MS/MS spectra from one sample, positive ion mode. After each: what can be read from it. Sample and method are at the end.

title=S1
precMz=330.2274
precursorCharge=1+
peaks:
81.0705 (5) C6H9+;
84.0813 (3);
101.0238 (2);
102.0917 (100) C5H12NO+;
103.0949 (6);
107.0493 (1);
123.1170 (20) C9H15+;
124.1202 (2);
128.1070 (3);
129.0547 (4) C6H9O3+;
147.0650 (2);
184.1696 (2);
200.1031 (2);
330.2271 (46) C17H32NO5+ (precursor)
Result: C17H32NO5+; most likely C17H31NO5 as [M+H]+. No structure assigned. Class: Fatty Acyls. (p = 0.90). Retention time: 2.2 min.
Structure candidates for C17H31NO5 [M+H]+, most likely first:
- CCOC(=O)CCC(=O)OC1CC(C)(C)N(CCO)C(C)(C)C1 (in silico), p=20%
- CCOC(=O)CCC(=O)OC(C)N1C(C)(C)CC(O)CC1(C)C, p=3%
- none of these, p=77%

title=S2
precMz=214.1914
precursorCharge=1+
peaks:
81.0706 (15) C6H9+ (C5H15N3O lost);
84.9611 (24);
95.0496 (14) C6H7O+ (C5H17N3 lost);
95.0871 (12);
99.0457 (12);
109.0651 (14) C7H9O+ (C4H15N3 lost);
137.0614 (11);
137.1325 (16) C10H17+ (CH7N3O lost);
151.0771 (11);
176.9384 (14);
180.1406 (11);
197.1647 (87) C11H21N2O+ (NH3 lost);
198.1711 (10);
214.1914 (100) C11H24N3O+ (precursor)
Result: C11H24N3O+; most likely C11H23N3O as [M+H]+. No structure assigned. (p = 0.91). Retention time: 1.2 min.
Structure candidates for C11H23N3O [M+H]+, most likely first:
- (5-amino-1,3,3-trimethylcyclohexyl)methylurea, CC1(C)CC(N)CC(C)(CNC(N)=O)C1, p=23%
- [3-(aminomethyl)-3,5,5-trimethylcyclohexyl]urea, CC1(C)CC(NC(N)=O)CC(C)(CN)C1, p=4%
- none of these, p=73%

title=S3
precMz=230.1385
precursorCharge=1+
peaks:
84.9610 (16);
85.0659 (19) C5H9O+ (C6H11NO3 lost);
86.0969 (43);
90.0919 (52);
95.0868 (14);
97.0652 (28) C6H9O+ (C5H11NO3 lost);
99.0452 (15) C5H7O2+ (C6H13NO2 lost);
111.0811 (11) C7H11O+ (C4H9NO3 lost);
113.0603 (12) C6H9O2+ (C5H11NO2 lost);
116.0714 (12);
130.1226 (100);
167.0703 (72) C9H11O3+ (C2H9NO lost);
168.0740 (32);
203.0255 (19)
Result: Ion formula C11H20NO4+; adduct and structure open. (p = 0.99). Retention time: 0.9 min.

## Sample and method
Listed for the study as a whole: Homo sapiens, environmental samples
Mass spectrometer: Orbitrap (Q-Exactive)
Study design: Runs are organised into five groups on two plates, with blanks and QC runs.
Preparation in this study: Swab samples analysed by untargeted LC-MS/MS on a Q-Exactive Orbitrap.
Sample: material: swab
Repository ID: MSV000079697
